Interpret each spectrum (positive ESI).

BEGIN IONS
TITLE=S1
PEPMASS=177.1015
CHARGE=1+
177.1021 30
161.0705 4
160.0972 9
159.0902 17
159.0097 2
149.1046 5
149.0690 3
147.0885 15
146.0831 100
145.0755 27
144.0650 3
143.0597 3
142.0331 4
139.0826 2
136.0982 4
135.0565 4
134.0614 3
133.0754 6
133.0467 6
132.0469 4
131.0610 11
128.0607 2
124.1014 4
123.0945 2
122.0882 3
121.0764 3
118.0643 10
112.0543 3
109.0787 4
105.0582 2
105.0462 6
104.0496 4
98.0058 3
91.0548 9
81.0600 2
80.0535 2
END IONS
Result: Likely formula C10H12N2O ([M+H]+, ion C10H13N2O+). Retention time: 2.4 min.
Assigned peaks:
  m/z 91.0548 C7H7+ (C3H6N2O lost)
  m/z 118.0643 C8H8N+ (C2H5NO lost)
  m/z 131.0610 C8H7N2+ (C2H6O lost)
  m/z 133.0754 C8H9N2+ (C2H4O lost)
  m/z 145.0755 C9H9N2+ (CH4O lost)
  m/z 146.0831 C9H10N2+•
  m/z 177.1021 C10H13N2O+ precursor

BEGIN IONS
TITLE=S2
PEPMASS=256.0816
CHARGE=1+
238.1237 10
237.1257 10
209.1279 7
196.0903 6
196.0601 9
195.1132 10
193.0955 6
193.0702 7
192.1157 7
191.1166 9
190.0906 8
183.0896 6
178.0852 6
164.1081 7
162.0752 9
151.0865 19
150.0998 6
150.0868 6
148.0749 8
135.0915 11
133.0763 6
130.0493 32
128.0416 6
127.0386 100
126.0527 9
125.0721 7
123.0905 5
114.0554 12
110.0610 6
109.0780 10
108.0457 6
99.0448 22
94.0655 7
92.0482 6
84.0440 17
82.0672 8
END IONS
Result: The ion is C11H14NO6+. Retention time: 2.2 min.
Assigned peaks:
  m/z 84.0440 C4H6NO+
  m/z 92.0482 C6H6N+
  m/z 94.0655 C6H8N+
  m/z 99.0448 C5H7O2+
  m/z 110.0610 C6H8NO+
  m/z 114.0554 C5H8NO2+
  m/z 127.0386 C6H7O3+
  m/z 130.0493 C5H8NO3+
  m/z 148.0749 C9H10NO+
  m/z 178.0852 C10H12NO2+ (CH2O4 lost)
  m/z 196.0601 C9H10NO4+ (C2H4O2 lost)

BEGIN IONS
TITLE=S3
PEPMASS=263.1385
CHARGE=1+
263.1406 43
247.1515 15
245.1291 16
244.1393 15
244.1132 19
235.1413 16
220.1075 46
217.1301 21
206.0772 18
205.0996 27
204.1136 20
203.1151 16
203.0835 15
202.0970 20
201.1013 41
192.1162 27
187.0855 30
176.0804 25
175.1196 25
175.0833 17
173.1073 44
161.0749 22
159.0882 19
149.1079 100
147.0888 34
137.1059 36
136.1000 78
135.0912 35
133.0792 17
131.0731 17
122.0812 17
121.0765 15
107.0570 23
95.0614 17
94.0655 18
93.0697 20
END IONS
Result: Tentative composition C14H19N2O3+. Retention time: 2.2 min.
Assigned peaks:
  m/z 93.0697 C7H9+
  m/z 94.0655 C6H8N+
  m/z 95.0614 C5H7N2+
  m/z 121.0765 C7H9N2+
  m/z 122.0812 C4H12NO3+
  m/z 131.0731 C9H9N+•
  m/z 136.1000 C8H12N2+•
  m/z 149.1079 C9H13N2+
  m/z 173.1073 C11H13N2+ (C3H6O3 lost)
  m/z 187.0855 C11H11N2O+ (C3H8O2 lost)
  m/z 201.1013 C12H13N2O+ (C2H6O2 lost)
  m/z 204.1136 C13H16O2+•
  m/z 220.1075 C13H16O3+•
  m/z 245.1291 C14H17N2O2+ (H2O lost)
  m/z 263.1406 C14H19N2O3+ precursor

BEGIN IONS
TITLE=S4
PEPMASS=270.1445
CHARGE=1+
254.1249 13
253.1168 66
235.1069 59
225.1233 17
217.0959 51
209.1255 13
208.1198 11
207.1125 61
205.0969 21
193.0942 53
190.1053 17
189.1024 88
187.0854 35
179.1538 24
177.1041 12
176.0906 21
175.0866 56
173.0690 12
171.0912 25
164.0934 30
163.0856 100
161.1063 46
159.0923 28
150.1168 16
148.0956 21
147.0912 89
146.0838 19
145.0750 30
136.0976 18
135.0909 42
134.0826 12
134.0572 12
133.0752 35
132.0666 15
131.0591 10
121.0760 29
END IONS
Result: The ion is C12H20N3O4+. Retention time: 2.7 min.
Assigned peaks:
  m/z 121.0760 C7H9N2+
  m/z 131.0591 C8H7N2+
  m/z 132.0666 C5H10NO3+
  m/z 133.0752 C8H9N2+
  m/z 134.0826 C8H10N2+•
  m/z 136.0976 C5H14NO3+
  m/z 145.0750 C9H9N2+
  m/z 146.0838 C9H10N2+•
  m/z 159.0923 C10H11N2+
  m/z 161.1063 C10H13N2+
  m/z 163.0856 C9H11N2O+
  m/z 164.0934 C9H12N2O+•
  m/z 171.0912 C11H11N2+ (CH9NO4 lost)
  m/z 175.0866 C10H11N2O+ (C2H9NO3 lost)
  m/z 179.1538 C11H19N2+ (CHNO4 lost)
  m/z 187.0854 C11H11N2O+ (CH9NO3 lost)
  m/z 189.1024 C11H13N2O+ (CH7NO3 lost)
  m/z 205.0969 C11H13N2O2+ (CH7NO2 lost)
  m/z 207.1125 C11H15N2O2+ (CH5NO2 lost)
  m/z 208.1198 C11H16N2O2+•
  m/z 217.0959 C12H13N2O2+ (2 H2O + NH3 lost)
  m/z 225.1233 C11H17N2O3+ (CH3NO lost)
  m/z 235.1069 C12H15N2O3+ (H2O + NH3 lost)
  m/z 253.1168 C12H17N2O4+ (NH3 lost)
  m/z 254.1249 C12H18N2O4+•

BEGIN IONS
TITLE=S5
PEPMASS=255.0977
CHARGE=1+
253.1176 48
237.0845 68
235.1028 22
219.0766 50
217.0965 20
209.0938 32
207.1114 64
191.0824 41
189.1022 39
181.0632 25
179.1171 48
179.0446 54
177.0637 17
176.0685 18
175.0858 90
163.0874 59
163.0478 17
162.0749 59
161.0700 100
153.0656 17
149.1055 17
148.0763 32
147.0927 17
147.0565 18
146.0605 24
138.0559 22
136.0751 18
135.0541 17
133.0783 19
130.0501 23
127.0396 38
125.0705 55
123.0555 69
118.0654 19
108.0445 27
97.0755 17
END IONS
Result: Tentative composition C11H15N2O5+. Retention time: 2.4 min.
Assigned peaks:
  m/z 97.0755 C5H9N2+
  m/z 108.0445 C6H6NO+
  m/z 118.0654 C8H8N+
  m/z 123.0555 C6H7N2O+
  m/z 125.0705 C6H9N2O+
  m/z 127.0396 C6H7O3+
  m/z 130.0501 C5H8NO3+
  m/z 135.0541 C7H7N2O+
  m/z 136.0751 C8H10NO+
  m/z 138.0559 C7H8NO2+
  m/z 146.0605 C9H8NO+
  m/z 148.0763 C9H10NO+
  m/z 153.0656 C7H9N2O2+
  m/z 161.0700 C9H9N2O+ (C2H6O4 lost)
  m/z 162.0749 C6H12NO4+ (C5H3NO lost)
  m/z 163.0874 C9H11N2O+ (C2H4O4 lost)
  m/z 175.0858 C10H11N2O+ (CH4O4 lost)
  m/z 179.0446 C8H7N2O3+ (C3H8O2 lost)
  m/z 191.0824 C10H11N2O2+ (CH2O2 + H2O lost)
  m/z 219.0766 C11H11N2O3+ (2 H2O lost)

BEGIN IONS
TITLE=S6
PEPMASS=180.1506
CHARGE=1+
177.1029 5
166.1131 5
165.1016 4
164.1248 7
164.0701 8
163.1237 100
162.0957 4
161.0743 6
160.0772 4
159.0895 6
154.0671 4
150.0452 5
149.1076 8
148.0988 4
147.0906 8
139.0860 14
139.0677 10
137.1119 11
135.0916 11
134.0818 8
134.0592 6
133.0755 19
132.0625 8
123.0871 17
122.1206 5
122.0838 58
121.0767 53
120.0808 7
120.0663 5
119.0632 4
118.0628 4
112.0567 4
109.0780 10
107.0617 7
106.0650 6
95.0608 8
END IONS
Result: Likely formula C10H17N3 ([M+H]+, ion C10H18N3+). Retention time: 3.4 min.
Assigned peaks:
  m/z 95.0608 C5H7N2+ (C5H11N lost)
  m/z 106.0650 C7H8N+ (C3H10N2 lost)
  m/z 120.0808 C8H10N+ (C2H8N2 lost)
  m/z 121.0767 C7H9N2+ (C3H9N lost)
  m/z 122.0838 C7H10N2+•
  m/z 149.1076 C9H13N2+ (CH5N lost)
  m/z 163.1237 C10H15N2+ (NH3 lost)

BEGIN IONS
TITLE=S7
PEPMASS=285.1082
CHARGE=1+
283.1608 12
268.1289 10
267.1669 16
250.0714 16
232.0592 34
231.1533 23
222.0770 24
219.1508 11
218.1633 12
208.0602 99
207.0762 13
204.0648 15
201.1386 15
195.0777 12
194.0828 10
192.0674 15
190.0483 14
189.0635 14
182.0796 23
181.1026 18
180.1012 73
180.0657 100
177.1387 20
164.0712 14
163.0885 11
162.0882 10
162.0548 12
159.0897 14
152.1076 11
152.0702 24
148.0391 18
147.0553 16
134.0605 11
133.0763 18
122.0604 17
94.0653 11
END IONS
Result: The ion is C12H17N2O6+. Retention time: 3.3 min.
Assigned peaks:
  m/z 94.0653 C6H8N+
  m/z 122.0604 C7H8NO+
  m/z 133.0763 C8H9N2+
  m/z 134.0605 C8H8NO+
  m/z 147.0553 C8H7N2O+
  m/z 148.0391 C8H6NO2+
  m/z 152.0702 C8H10NO2+
  m/z 152.1076 C9H14NO+
  m/z 162.0548 C9H8NO2+
  m/z 164.0712 C9H10NO2+
  m/z 180.0657 C9H10NO3+
  m/z 180.1012 C10H14NO2+
  m/z 182.0796 C9H12NO3+
  m/z 190.0483 C10H8NO3+ (C2H9NO3 lost)
  m/z 195.0777 C9H11N2O3+ (C3H6O3 lost)
  m/z 204.0648 C11H10NO3+ (CH7NO3 lost)
  m/z 207.0762 C10H11N2O3+ (C2H6O3 lost)
  m/z 208.0602 C10H10NO4+ (C2H7NO2 lost)
  m/z 222.0770 C11H12NO4+ (CH5NO2 lost)
  m/z 232.0592 C12H10NO4+ (2 H2O + NH3 lost)
  m/z 250.0714 C12H12NO5+ (H2O + NH3 lost)

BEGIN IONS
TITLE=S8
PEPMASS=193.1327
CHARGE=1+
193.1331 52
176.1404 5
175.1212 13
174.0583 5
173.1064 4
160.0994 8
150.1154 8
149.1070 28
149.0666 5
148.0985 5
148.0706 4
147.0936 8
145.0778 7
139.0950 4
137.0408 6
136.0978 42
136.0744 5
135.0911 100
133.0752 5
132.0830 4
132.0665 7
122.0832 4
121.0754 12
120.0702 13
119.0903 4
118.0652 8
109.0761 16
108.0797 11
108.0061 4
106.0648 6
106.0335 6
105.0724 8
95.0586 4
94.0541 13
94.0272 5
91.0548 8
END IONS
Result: The ion is C11H17N2O+. Retention time: 2.5 min.
Assigned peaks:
  m/z 91.0548 C7H7+
  m/z 106.0648 C7H8N+ (C4H9NO lost)
  m/z 108.0797 C7H10N+ (C4H7NO lost)
  m/z 109.0761 C6H9N2+ (C5H8O lost)
  m/z 118.0652 C8H8N+ (C3H9NO lost)
  m/z 121.0754 C7H9N2+ (C4H8O lost)
  m/z 133.0752 C8H9N2+ (C3H8O lost)
  m/z 136.0744 C8H10NO+ (C3H7N lost)
  m/z 149.1070 C9H13N2+ (C2H4O lost)
  m/z 193.1331 C11H17N2O+ precursor
Candidates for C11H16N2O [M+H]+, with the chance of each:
  4-(3,5,6-trimethylpyrazin-2-yl)butan-2-one, CC(=O)CCc1nc(C)c(C)nc1C: 0.16
  something else: 0.84

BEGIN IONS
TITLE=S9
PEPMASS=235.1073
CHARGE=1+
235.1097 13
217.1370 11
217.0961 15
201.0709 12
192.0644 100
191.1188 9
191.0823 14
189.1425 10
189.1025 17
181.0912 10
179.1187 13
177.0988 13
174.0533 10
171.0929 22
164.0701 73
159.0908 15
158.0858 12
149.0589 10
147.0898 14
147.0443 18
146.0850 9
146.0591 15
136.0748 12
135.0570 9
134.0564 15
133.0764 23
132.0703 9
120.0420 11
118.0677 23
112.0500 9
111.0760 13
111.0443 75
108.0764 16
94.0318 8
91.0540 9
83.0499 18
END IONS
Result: The ion is C12H15N2O3+. Retention time: 2.8 min.
Assigned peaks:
  m/z 83.0499 C5H7O+
  m/z 91.0540 C7H7+
  m/z 111.0443 C6H7O2+
  m/z 133.0764 C8H9N2+
  m/z 136.0748 C8H10NO+ (C4H5NO2 lost)
  m/z 146.0591 C9H8NO+ (C3H7NO2 lost)
  m/z 147.0443 C9H7O2+ (C3H8N2O lost)
  m/z 149.0589 C9H9O2+ (C3H6N2O lost)
  m/z 159.0908 C10H11N2+ (C2H4O3 lost)
  m/z 164.0701 C9H10NO2+ (C3H5NO lost)
  m/z 179.1187 C10H15N2O+ (C2O2 lost)
  m/z 189.1025 C11H13N2O+ (CH2O2 lost)
  m/z 191.0823 C10H11N2O2+ (C2H4O lost)
  m/z 191.1188 C11H15N2O+ (CO2 lost)
  m/z 192.0644 C10H10NO3+ (C2H5N lost)
  m/z 217.0961 C12H13N2O2+ (H2O lost)
  m/z 235.1097 C12H15N2O3+ precursor

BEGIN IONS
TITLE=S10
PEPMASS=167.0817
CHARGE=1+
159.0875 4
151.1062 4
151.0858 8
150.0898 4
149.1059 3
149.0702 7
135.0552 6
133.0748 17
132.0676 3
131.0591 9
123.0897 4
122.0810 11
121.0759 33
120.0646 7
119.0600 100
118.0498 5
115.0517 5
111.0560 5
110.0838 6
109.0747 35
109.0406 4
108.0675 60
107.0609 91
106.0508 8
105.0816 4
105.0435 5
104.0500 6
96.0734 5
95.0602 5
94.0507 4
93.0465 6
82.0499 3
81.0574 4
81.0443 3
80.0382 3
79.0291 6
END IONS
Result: Likely formula C8H10N2O2 ([M+H]+, ion C8H11N2O2+). Retention time: 2.2 min.
Assigned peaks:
  m/z 79.0291 C4H3N2+ (C4H8O2 lost)
  m/z 95.0602 C5H7N2+ (C3H4O2 lost)
  m/z 104.0500 C7H6N+ (CH5NO2 lost)
  m/z 105.0435 C6H5N2+ (C2H6O2 lost)
  m/z 107.0609 C6H7N2+ (C2H4O2 lost)
  m/z 108.0675 C6H8N2+•
  m/z 109.0406 C5H5N2O+ (C3H6O lost)
  m/z 109.0747 C6H9N2+ (C2H2O2 lost)
  m/z 111.0560 C5H7N2O+ (C3H4O lost)
  m/z 119.0600 C7H7N2+ (CH4O2 lost)
  m/z 121.0759 C7H9N2+ (CH2O2 lost)
  m/z 131.0591 C8H7N2+ (2 H2O lost)
  m/z 135.0552 C7H7N2O+ (CH4O lost)
  m/z 149.0702 C8H9N2O+ (H2O lost)
Candidates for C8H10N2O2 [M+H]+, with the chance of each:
  [(7S)-7,8-dihydro-5H-pyrano[3,4-b]pyrazin-7-yl]methanol, OCC1Cc2nccnc2CO1: 0.17
  5,7,8,9-tetrahydrooxepino[3,4-b]pyrazin-8-ol, OC1COCc2nccnc2C1: 0.17
  something else: 0.66

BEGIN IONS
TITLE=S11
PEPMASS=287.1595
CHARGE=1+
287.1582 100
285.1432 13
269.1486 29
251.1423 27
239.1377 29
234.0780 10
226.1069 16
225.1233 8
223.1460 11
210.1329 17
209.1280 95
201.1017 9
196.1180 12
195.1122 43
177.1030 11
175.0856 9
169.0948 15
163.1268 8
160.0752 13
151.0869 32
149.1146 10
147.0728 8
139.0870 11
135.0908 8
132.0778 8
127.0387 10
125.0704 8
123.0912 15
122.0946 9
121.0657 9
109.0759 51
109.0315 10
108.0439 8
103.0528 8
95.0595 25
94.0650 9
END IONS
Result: Tentative composition C13H23N2O5+. Retention time: 2.2 min.
Assigned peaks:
  m/z 94.0650 C6H8N+
  m/z 95.0595 C5H7N2+
  m/z 108.0439 C6H6NO+
  m/z 109.0759 C6H9N2+
  m/z 121.0657 C8H9O+
  m/z 123.0912 C7H11N2+
  m/z 125.0704 C6H9N2O+
  m/z 127.0387 C6H7O3+
  m/z 139.0870 C7H11N2O+
  m/z 151.0869 C8H11N2O+
  m/z 160.0752 C10H10NO+
  m/z 175.0856 C10H11N2O+
  m/z 177.1030 C10H13N2O+
  m/z 195.1122 C10H15N2O2+ (C3H8O3 lost)
  m/z 201.1017 C12H13N2O+ (CH10O4 lost)
  m/z 209.1280 C11H17N2O2+ (C2H6O3 lost)
  m/z 225.1233 C11H17N2O3+ (C2H6O2 lost)
  m/z 226.1069 C11H16NO4+ (C2H7NO lost)
  m/z 239.1377 C12H19N2O3+ (CH4O2 lost)
  m/z 269.1486 C13H21N2O4+ (H2O lost)
  m/z 287.1582 C13H23N2O5+ precursor

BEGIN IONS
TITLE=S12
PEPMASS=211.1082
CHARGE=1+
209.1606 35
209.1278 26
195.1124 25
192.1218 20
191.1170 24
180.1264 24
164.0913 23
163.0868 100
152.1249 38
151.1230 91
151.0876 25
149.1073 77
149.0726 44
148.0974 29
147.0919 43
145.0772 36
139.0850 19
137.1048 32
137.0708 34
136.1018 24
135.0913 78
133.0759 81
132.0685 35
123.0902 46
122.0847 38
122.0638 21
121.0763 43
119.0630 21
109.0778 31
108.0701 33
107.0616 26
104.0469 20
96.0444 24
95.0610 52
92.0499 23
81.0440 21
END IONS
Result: The ion is C10H15N2O3+. Retention time: 3.4 min.
Assigned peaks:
  m/z 81.0440 C4H5N2+
  m/z 92.0499 C6H6N+
  m/z 95.0610 C5H7N2+
  m/z 96.0444 C5H6NO+
  m/z 121.0763 C7H9N2+ (C3H6O3 lost)
  m/z 122.0847 C7H10N2+•
  m/z 132.0685 C8H8N2+•
  m/z 133.0759 C8H9N2+ (C2H6O3 lost)
  m/z 137.0708 C7H9N2O+ (C3H6O2 lost)
  m/z 149.1073 C9H13N2+ (CH2O3 lost)
  m/z 151.0876 C8H11N2O+ (C2H4O2 lost)
  m/z 163.0868 C9H11N2O+ (CH4O2 lost)

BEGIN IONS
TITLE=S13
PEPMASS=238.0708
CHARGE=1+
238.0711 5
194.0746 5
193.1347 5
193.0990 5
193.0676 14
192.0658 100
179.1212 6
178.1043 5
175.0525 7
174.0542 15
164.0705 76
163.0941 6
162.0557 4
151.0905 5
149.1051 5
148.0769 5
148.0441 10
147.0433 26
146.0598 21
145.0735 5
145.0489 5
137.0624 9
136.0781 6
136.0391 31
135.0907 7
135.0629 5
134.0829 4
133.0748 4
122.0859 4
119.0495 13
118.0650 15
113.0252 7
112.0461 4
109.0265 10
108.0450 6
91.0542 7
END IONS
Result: Likely formula C11H11NO5 ([M+H]+, ion C11H12NO5+). Retention time: 2.8 min.
Assigned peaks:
  m/z 91.0542 C7H7+
  m/z 108.0450 C6H6NO+
  m/z 118.0650 C8H8N+
  m/z 119.0495 C8H7O+
  m/z 136.0391 C7H6NO2+
  m/z 145.0489 C6H9O4+ (C5H3NO lost)
  m/z 146.0598 C9H8NO+ (C2H4O4 lost)
  m/z 147.0433 C9H7O2+ (C2H5NO3 lost)
  m/z 162.0557 C9H8NO2+ (C2H4O3 lost)
  m/z 164.0705 C9H10NO2+ (C2H2O3 lost)
  m/z 174.0542 C10H8NO2+ (CH2O2 + H2O lost)
  m/z 192.0658 C10H10NO3+ (CH2O2 lost)
  m/z 238.0711 C11H12NO5+ precursor

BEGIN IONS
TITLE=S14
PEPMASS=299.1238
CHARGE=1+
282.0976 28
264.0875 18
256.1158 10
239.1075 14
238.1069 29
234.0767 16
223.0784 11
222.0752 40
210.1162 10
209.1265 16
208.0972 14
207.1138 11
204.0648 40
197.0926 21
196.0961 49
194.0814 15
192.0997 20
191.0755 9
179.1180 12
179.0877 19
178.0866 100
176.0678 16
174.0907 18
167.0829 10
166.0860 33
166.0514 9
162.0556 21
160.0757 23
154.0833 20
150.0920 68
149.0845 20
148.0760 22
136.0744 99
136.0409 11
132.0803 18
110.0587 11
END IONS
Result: The ion is C13H19N2O6+. Retention time: 3.0 min.
Assigned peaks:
  m/z 132.0803 C9H10N+
  m/z 136.0744 C8H10NO+
  m/z 148.0760 C9H10NO+
  m/z 149.0845 C9H11NO+•
  m/z 150.0920 C9H12NO+
  m/z 160.0757 C10H10NO+
  m/z 162.0556 C9H8NO2+
  m/z 166.0860 C9H12NO2+
  m/z 174.0907 C11H12NO+
  m/z 178.0866 C10H12NO2+
  m/z 179.1180 C10H15N2O+
  m/z 194.0814 C10H12NO3+
  m/z 196.0961 C10H14NO3+
  m/z 197.0926 C9H13N2O3+
  m/z 204.0648 C11H10NO3+ (C2H9NO3 lost)
  m/z 207.1138 C11H15N2O2+ (C2H4O4 lost)
  m/z 208.0972 C11H14NO3+ (C2H5NO3 lost)
  m/z 222.0752 C11H12NO4+ (C2H7NO2 lost)
  m/z 234.0767 C12H12NO4+ (CH7NO2 lost)
  m/z 238.1069 C12H16NO4+ (CH3NO2 lost)
  m/z 256.1158 C12H18NO5+ (HNCO lost)
  m/z 264.0875 C13H14NO5+ (H2O + NH3 lost)
  m/z 282.0976 C13H16NO6+ (NH3 lost)

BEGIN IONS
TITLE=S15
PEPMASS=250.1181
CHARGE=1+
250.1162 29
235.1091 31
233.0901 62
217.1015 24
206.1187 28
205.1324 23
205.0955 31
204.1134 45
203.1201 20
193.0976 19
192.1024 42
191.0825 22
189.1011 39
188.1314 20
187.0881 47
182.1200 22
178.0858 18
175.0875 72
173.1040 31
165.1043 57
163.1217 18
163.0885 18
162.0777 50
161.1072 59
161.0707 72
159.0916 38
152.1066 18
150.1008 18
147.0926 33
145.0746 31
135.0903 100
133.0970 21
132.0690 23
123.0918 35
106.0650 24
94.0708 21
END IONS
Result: Likely formula C12H15N3O3 ([M+H]+, ion C12H16N3O3+). Retention time: 2.1 min.
Assigned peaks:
  m/z 106.0650 C7H8N+
  m/z 123.0918 C7H11N2+
  m/z 132.0690 C8H8N2+•
  m/z 152.1066 C9H14NO+ (C3H2N2O2 lost)
  m/z 159.0916 C10H11N2+ (C2H5NO3 lost)
  m/z 161.0707 C9H9N2O+ (C3H7NO2 lost)
  m/z 161.1072 C10H13N2+ (C2H3NO3 lost)
  m/z 162.0777 C9H10N2O+•
  m/z 163.1217 C10H15N2+ (C2HNO3 lost)
  m/z 175.0875 C10H11N2O+ (C2H5NO2 lost)
  m/z 178.0858 C10H12NO2+ (C2H4N2O lost)
  m/z 189.1011 C11H13N2O+ (CH3NO2 lost)
  m/z 191.0825 C10H11N2O2+ (C2H5NO lost)
  m/z 192.1024 C11H14NO2+ (CH2N2O lost)
  m/z 193.0976 C10H13N2O2+ (C2H3NO lost)
  m/z 204.1134 C11H14N3O+ (CH2O2 lost)
  m/z 205.0955 C11H13N2O2+ (CH3NO lost)
  m/z 233.0901 C12H13N2O3+ (NH3 lost)
  m/z 250.1162 C12H16N3O3+ precursor

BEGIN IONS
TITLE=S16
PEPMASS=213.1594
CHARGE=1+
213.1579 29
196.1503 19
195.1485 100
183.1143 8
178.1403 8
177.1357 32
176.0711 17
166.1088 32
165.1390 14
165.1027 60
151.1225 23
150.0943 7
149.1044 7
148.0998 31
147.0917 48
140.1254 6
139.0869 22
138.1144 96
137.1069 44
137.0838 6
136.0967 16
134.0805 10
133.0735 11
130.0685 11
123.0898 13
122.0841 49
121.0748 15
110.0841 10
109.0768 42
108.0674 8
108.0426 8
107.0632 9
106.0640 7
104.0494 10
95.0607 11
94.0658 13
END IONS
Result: The ion is C11H21N2O2+. Likely class: Azoles. Retention time: 2.6 min.
Assigned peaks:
  m/z 94.0658 C6H8N+
  m/z 95.0607 C5H7N2+
  m/z 104.0494 C7H6N+
  m/z 106.0640 C7H8N+
  m/z 109.0768 C6H9N2+
  m/z 122.0841 C7H10N2+•
  m/z 137.1069 C8H13N2+ (C3H8O2 lost)
  m/z 139.0869 C7H11N2O+ (C4H10O lost)
  m/z 148.0998 C9H12N2+•
  m/z 151.1225 C9H15N2+ (C2H6O2 lost)
  m/z 165.1027 C9H13N2O+ (C2H8O lost)
  m/z 165.1390 C10H17N2+ (CH4O2 lost)
  m/z 166.1088 C9H14N2O+•
  m/z 195.1485 C11H19N2O+ (H2O lost)
  m/z 213.1579 C11H21N2O2+ precursor

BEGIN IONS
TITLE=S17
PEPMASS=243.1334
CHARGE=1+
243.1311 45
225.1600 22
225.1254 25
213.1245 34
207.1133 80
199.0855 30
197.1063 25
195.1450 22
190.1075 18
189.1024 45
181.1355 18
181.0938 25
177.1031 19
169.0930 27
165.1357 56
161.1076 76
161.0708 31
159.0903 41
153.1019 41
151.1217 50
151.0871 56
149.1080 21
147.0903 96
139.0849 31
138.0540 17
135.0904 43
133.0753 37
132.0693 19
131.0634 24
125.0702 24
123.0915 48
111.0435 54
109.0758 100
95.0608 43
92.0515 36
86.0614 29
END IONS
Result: Likely formula C11H18N2O4 ([M+H]+, ion C11H19N2O4+). Retention time: 3.0 min.
Assigned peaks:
  m/z 95.0608 C5H7N2+
  m/z 109.0758 C6H9N2+
  m/z 111.0435 C6H7O2+
  m/z 123.0915 C7H11N2+
  m/z 125.0702 C6H9N2O+
  m/z 132.0693 C8H8N2+•
  m/z 133.0753 C8H9N2+
  m/z 138.0540 C7H8NO2+
  m/z 149.1080 C9H13N2+ (C2H6O4 lost)
  m/z 151.0871 C8H11N2O+ (C3H8O3 lost)
  m/z 151.1217 C9H15N2+ (C2H4O4 lost)
  m/z 153.1019 C8H13N2O+ (C3H6O3 lost)
  m/z 161.0708 C9H9N2O+ (C2H10O3 lost)
  m/z 161.1076 C10H13N2+ (CH6O4 lost)
  m/z 177.1031 C10H13N2O+ (CH6O3 lost)
  m/z 189.1024 C11H13N2O+ (3 H2O lost)
  m/z 207.1133 C11H15N2O2+ (2 H2O lost)
  m/z 213.1245 C10H17N2O3+ (CH2O lost)
  m/z 243.1311 C11H19N2O4+ precursor

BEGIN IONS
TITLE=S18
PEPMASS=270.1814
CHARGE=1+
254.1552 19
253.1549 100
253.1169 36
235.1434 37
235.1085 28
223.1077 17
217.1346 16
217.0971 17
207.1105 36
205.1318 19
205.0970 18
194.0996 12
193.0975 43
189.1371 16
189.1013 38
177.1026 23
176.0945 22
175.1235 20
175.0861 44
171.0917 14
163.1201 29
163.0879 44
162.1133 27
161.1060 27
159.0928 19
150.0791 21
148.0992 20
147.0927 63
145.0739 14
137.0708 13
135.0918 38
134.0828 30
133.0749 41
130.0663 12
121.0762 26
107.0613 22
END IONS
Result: Tentative composition C13H24N3O3+. Retention time: 2.1 min.
Assigned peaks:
  m/z 107.0613 C6H7N2+
  m/z 121.0762 C7H9N2+
  m/z 133.0749 C8H9N2+
  m/z 134.0828 C8H10N2+•
  m/z 137.0708 C7H9N2O+
  m/z 148.0992 C9H12N2+•
  m/z 150.0791 C8H10N2O+•
  m/z 161.1060 C10H13N2+
  m/z 162.1133 C7H16NO3+
  m/z 171.0917 C11H11N2+ (C2H13NO3 lost)
  m/z 175.0861 C10H11N2O+ (C3H13NO2 lost)
  m/z 175.1235 C11H15N2+ (C2H9NO3 lost)
  m/z 176.0945 C10H12N2O+•
  m/z 177.1026 C10H13N2O+ (C3H11NO2 lost)
  m/z 189.1013 C11H13N2O+ (C2H11NO2 lost)
  m/z 189.1371 C12H17N2+ (CH7NO3 lost)
  m/z 193.0975 C10H13N2O2+ (C3H11NO lost)
  m/z 205.1318 C12H17N2O+ (CH7NO2 lost)
  m/z 217.1346 C13H17N2O+ (2 H2O + NH3 lost)
  m/z 235.1434 C13H19N2O2+ (H2O + NH3 lost)
  m/z 253.1549 C13H21N2O3+ (NH3 lost)

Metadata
Sample origin: Solanum tuberosum
Instrument: maXis Impact
Material: potato tuber
Method: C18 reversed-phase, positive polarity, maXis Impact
Strain: Russet Burbank
Flesh color: White
Treatment: Chips
Dataset: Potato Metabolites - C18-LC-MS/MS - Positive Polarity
